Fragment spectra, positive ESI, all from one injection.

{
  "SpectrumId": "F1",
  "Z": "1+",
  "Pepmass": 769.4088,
  "peaks": [[183.149, 65, "C10H19N2O+"], [211.144, 37, "C11H19N2O2+"], [212.103, 88, "C9H14N3O3+"], [245.114, 31], [309.156, 16], [330.203, 78], [422.241, 30], [541.298, 100], [576.243, 15, "C29H38NO11+"], [705.284, 32]]
}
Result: Ion C34H57N8O12+, likely [M+H]+ of C34H56N8O12; structure open. Observed at 4.0 min.

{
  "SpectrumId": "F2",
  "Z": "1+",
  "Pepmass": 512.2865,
  "peaks": [[70.065, 100, "C4H8N+"], [72.081, 9, "C4H10N+"], [120.081, 16, "C8H10N+"], [141.102, 11, "C7H13N2O+"], [169.097, 10, "C8H13N2O2+"], [169.134, 71, "C9H17N2O+"], [197.129, 46, "C10H17N2O2+"], [217.134, 53, "C13H17N2O+"], [245.129, 37, "C14H17N2O2+"], [268.166, 60, "C13H22N3O3+"]]
}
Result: Ion C27H38N5O5+, likely [M+H]+ of C27H37N5O5; structure open. Class: Carboxylic acids and derivatives. Observed at 4.0 min.
Structure candidates for C27H37N5O5 [M+H]+, most likely first: 15% CC1NC(=O)C(C(C)C)NC(=O)C2CCCN2C(=O)C(Cc2ccccc2)NC(=O)C2CCCN2C1=O (in silico); 85% other

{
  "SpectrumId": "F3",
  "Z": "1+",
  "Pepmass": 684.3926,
  "peaks": [[86.096, 22, "C5H12N+"], [185.165, 5, "C10H21N2O+"], [213.087, 8, "C9H13N2O4+"], [215.139, 21, "C10H19N2O3+"], [230.114, 100], [243.134, 61], [329.182, 6], [356.218, 33], [427.292, 7], [455.286, 13]]
}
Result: Ion C31H54N7O10+, likely [M+H]+ of C31H53N7O10; structure open. Class: Carboxylic acids and derivatives. Observed at 4.0 min.

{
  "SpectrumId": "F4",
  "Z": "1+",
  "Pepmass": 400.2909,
  "peaks": [[70.065, 11], [86.096, 4], [87.044, 8, "C4H7O2+"], [89.059, 100, "C4H9O2+"], [103.075, 6, "C5H11O2+"], [133.086, 52], [144.102, 3], [147.101, 7, "C7H15O3+"], [177.112, 10, "C8H17O4+"], [355.234, 5, "C16H35O8+ (C2H7N lost)"]]
}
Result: Ion C18H42NO8+, likely [M+NH4]+ of C18H38O8; structure open. Class: Organooxygen compounds. Observed at 4.0 min.
Structure candidates for C18H38O8 [M+NH4]+, most likely first: 7% CC(O)COC(C)COC(C)COC(C)COCCOCCOCCO (in silico); 6% CC(CO)OCC(C)OCC(C)OCC(C)OCCOCCOCCO (in silico); 87% other

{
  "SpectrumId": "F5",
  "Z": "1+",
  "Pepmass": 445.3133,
  "peaks": [[86.096, 100, "C5H12N+"], [99.092, 71, "C5H11N2+"], [100.076, 12, "C5H10NO+"], [141.113, 12, "C6H13N4+"], [142.097, 11, "C6H12N3O+"], [212.176, 15, "C11H22N3O+"], [367.270, 21, "C19H35N4O3+ (CH6N2O2 lost)"], [409.292, 41, "C20H37N6O3+ (2 H2O lost)"], [427.303, 48, "C20H39N6O4+ (H2O lost)"], [445.311, 10, "C20H41N6O5+ (precursor)"]]
}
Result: Ion C20H41N6O5+, likely [M+H]+ of C20H40N6O5; structure open. Class: Carboxylic acids and derivatives. Observed at 4.0 min.

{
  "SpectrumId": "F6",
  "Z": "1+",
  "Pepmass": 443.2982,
  "peaks": [[70.065, 12, "C4H8N+"], [86.096, 100, "C5H12N+"], [115.087, 5, "C5H11N2O+"], [116.071, 8, "C5H10NO2+"], [128.107, 6, "C7H14NO+"], [156.113, 17, "C7H14N3O+"], [158.093, 13, "C6H12N3O2+"], [175.119, 53, "C6H15N4O2+"], [271.177, 24, "C12H23N4O3+"], [443.298, 50, "C20H39N6O5+ (precursor)"]]
}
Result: Ion C20H39N6O5+, likely [M+H]+ of C20H38N6O5; structure open. Observed at 4.0 min.
Structure candidates for C20H38N6O5 [M+H]+, most likely first: 30% Leupeptin acid, CC(=O)NC(CC(C)C)C(=O)NC(CC(C)C)C(=O)NC(CCCN=C(N)N)C(=O)O; 70% other

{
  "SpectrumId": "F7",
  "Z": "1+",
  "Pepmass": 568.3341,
  "peaks": [[86.096, 17, "C5H12N+"], [98.060, 2], [183.149, 27, "C10H19N2O+"], [211.144, 25, "C11H19N2O2+"], [245.114, 100, "C10H17N2O5+"], [306.218, 2], [324.229, 10, "C17H30N3O3+"], [358.198, 7, "C16H28N3O6+"], [455.251, 2], [568.335, 9, "C27H46N5O8+ (precursor)"]]
}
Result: Ion C27H46N5O8+, likely [M+H]+ of C27H45N5O8; structure open. Observed at 4.0 min.

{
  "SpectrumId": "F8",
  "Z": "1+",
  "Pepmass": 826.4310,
  "peaks": [[183.149, 48, "C10H19N2O+"], [184.108, 13, "C8H14N3O2+"], [211.144, 28, "C11H19N2O2+"], [212.103, 88, "C9H14N3O3+"], [300.192, 87], [309.156, 12], [422.240, 21], [511.287, 100], [527.245, 13], [826.432, 22, "C36H60N9O13+ (precursor)"]]
}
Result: Ion C36H60N9O13+, likely [M+H]+ of C36H59N9O13; structure open. Observed at 4.1 min.

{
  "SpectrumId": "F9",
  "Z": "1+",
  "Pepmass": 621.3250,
  "peaks": [[86.096, 19, "C5H12N+"], [129.066, 15, "C5H9N2O2+"], [132.081, 13, "C9H10N+"], [187.087, 19, "C11H11N2O+"], [187.144, 8, "C9H19N2O2+"], [215.139, 17, "C10H19N2O3+"], [260.139, 60, "C14H18N3O2+"], [288.134, 100, "C15H18N3O3+"], [298.176, 7, "C14H24N3O4+"], [401.218, 17]]
}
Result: Ion C29H45N6O9+, likely [M+H]+ of C29H44N6O9; structure open. Class: Polypeptides. Observed at 4.1 min.

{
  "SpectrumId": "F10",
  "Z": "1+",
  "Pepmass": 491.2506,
  "peaks": [[70.065, 100, "C4H8N+"], [116.071, 20, "C5H10NO2+"], [120.081, 25, "C8H10N+"], [199.108, 28, "C9H15N2O3+"], [200.140, 19, "C9H18N3O2+"], [217.134, 31, "C13H17N2O+"], [227.103, 37, "C10H15N2O4+"], [229.119, 27, "C10H17N2O4+"], [245.129, 16, "C14H17N2O2+"], [344.182, 34, "C15H26N3O6+"]]
}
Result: Ion C24H35N4O7+, likely [M+H]+ of C24H34N4O7; structure open. Class: Polypeptides. Observed at 4.1 min.
Structure candidates for C24H34N4O7 [M+H]+, most likely first: 23% CC(C)C(NC(=O)C(CCC(=O)O)NC(=O)C1CCCN1C(=O)C(N)Cc1ccccc1)C(=O)O (in silico); 77% other

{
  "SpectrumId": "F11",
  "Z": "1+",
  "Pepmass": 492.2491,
  "peaks": [[70.065, 47, "C4H8N+"], [120.081, 12, "C8H10N+"], [159.092, 100, "C10H11N2+"], [173.129, 29, "C8H17N2O2+"], [199.108, 10, "C9H15N2O3+"], [227.103, 13, "C10H15N2O4+"], [229.119, 10, "C10H17N2O4+"], [275.103, 44, "C14H15N2O4+"], [292.130, 23], [345.185, 15]]
}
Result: Ion C23H34N5O7+, likely [M+H]+ of C23H33N5O7; structure open. Class: Polypeptides. Observed at 4.1 min.

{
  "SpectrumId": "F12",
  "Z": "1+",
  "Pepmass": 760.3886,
  "peaks": [[120.080, 5, "C8H10N+"], [173.128, 10, "C8H17N2O2+"], [201.123, 7, "C9H17N2O3+"], [217.133, 18, "C13H17N2O+"], [245.113, 100, "C10H17N2O5+"], [316.165, 5, "C17H22N3O3+"], [392.182, 6], [489.233, 30], [516.280, 8], [560.271, 9, "C27H38N5O8+"]]
}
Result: Ion C36H54N7O11+, likely [M+H]+ of C36H53N7O11; structure open. Class: Polypeptides. Observed at 4.1 min.

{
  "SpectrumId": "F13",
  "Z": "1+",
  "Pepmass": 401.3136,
  "peaks": [[70.065, 40, "C4H8N+"], [86.096, 100, "C5H12N+"], [89.059, 11], [98.096, 23, "C6H12N+"], [116.107, 48, "C6H14NO+"], [133.133, 43, "C6H17N2O+"], [169.133, 21, "C9H17N2O+"], [228.207, 12, "C12H26N3O+"], [246.218, 28, "C12H28N3O2+"], [401.313, 18, "C20H41N4O4+ (precursor)"]]
}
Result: Ion C20H41N4O4+, likely [M+H]+ of C20H40N4O4; structure open. Class: Carboxylic acids and derivatives. Observed at 4.1 min.

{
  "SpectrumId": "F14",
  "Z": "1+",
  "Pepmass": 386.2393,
  "peaks": [[87.044, 10, "C4H7O2+"], [89.060, 17, "C4H9O2+"], [96.081, 23], [103.039, 100, "C4H7O3+"], [117.055, 5, "C5H9O3+"], [133.086, 8], [146.097, 27], [147.065, 5, "C6H11O4+"], [243.150, 15], [289.156, 8]]
}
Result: Ion formula C16H36NO9+; adduct and structure open. Observed at 4.1 min.

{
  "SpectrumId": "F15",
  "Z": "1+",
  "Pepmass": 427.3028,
  "peaks": [[86.096, 100, "C5H12N+"], [99.092, 76, "C5H11N2+"], [100.076, 10, "C5H10NO+"], [141.114, 13, "C6H13N4+"], [142.098, 9, "C6H12N3O+"], [195.149, 12, "C11H19N2O+"], [212.176, 15, "C11H22N3O+"], [367.271, 19, "C19H35N4O3+ (CH4N2O lost)"], [409.293, 46, "C20H37N6O3+ (H2O lost)"], [427.303, 22, "C20H39N6O4+ (precursor)"]]
}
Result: Level 2: leupeptin | C20H38N6O4 | [M+H]+ | CC(=O)NC(CC(C)C)C(=O)NC(CC(C)C)C(=O)NC(C=O)CCCN=C(N)N A positional isomer or stereoisomer could give the same spectrum. (Organic acids and derivatives / Carboxylic acids and derivatives). Observed at 4.1 min.

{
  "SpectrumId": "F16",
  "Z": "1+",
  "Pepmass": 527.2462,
  "peaks": [[86.096, 69, "C5H12N+"], [115.086, 9, "C5H11N2O+"], [157.061, 4], [167.082, 22, "C8H11N2O2+"], [175.071, 4], [184.108, 24, "C8H14N3O2+"], [203.066, 7, "C7H11N2O5+"], [212.103, 100, "C9H14N3O3+"], [316.151, 4], [414.163, 5]]
}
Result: Ion C22H35N6O9+, likely [M+H]+ of C22H34N6O9; structure open. Observed at 4.1 min.

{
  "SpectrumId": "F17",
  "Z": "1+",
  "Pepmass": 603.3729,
  "peaks": [[86.096, 55, "C5H12N+"], [143.118, 100, "C7H15N2O+"], [171.113, 30, "C8H15N2O2+"], [187.144, 73, "C9H19N2O2+"], [201.124, 32, "C9H17N2O3+"], [215.139, 47, "C10H19N2O3+"], [316.187, 28, "C14H26N3O5+"], [353.219, 61], [371.230, 51, "C17H31N4O5+"], [466.302, 49]]
}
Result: Ion C27H51N6O9+, likely [M+H]+ of C27H50N6O9; structure open. Class: Carboxylic acids and derivatives. Observed at 4.1 min.

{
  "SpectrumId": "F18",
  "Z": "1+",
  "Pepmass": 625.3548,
  "peaks": [[365.216, 15], [393.211, 13], [411.222, 32], [434.274, 11], [478.300, 46], [506.294, 9, "C23H41N5NaO6+"], [519.327, 8], [524.305, 34], [563.353, 24, "C26H48N6NaO6+ (CH2O3 lost)"], [625.354, 100, "C27H50N6NaO9+ (precursor)"]]
}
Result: Ion C27H50N6NaO9+, likely [M+Na]+ of C27H50N6O9; structure open. Observed at 4.1 min.

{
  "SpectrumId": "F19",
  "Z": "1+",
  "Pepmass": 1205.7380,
  "peaks": [[143.118, 45, "C7H15N2O+"], [187.145, 47, "C9H19N2O2+"], [215.140, 48, "C10H19N2O3+"], [353.219, 72], [371.232, 50], [401.172, 34], [466.305, 100], [484.315, 81], [585.364, 41], [603.373, 52]]
}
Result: Ion formula C54H101N12O18+; adduct and structure open. This ion alone may not settle the call. Observed at 4.1 min.

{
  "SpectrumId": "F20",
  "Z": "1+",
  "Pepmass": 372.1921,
  "peaks": [[70.065, 19, "C4H8N+"], [84.081, 25, "C5H10N+"], [100.076, 5, "C5H10NO+"], [105.070, 7, "C8H9+"], [128.071, 51, "C6H10NO2+"], [132.081, 100, "C9H10N+"], [201.139, 49, "C13H17N2+"], [229.134, 11, "C14H17N2O+"], [257.129, 13, "C15H17N2O2+"], [275.140, 8, "C15H19N2O3+ (C5H7NO lost)"]]
}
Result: Ion C20H26N3O4+, likely [M+H]+ of C20H25N3O4; structure open. Class: Carboxylic acids and derivatives. Observed at 4.2 min.

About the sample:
Organism or sample type: Burkholderia
Mass spectrometer: Orbitrap ID-X
Run details: method: Orbitrap ID-X LC-MS/MS; medium: M20; extract: XAD resin
Study: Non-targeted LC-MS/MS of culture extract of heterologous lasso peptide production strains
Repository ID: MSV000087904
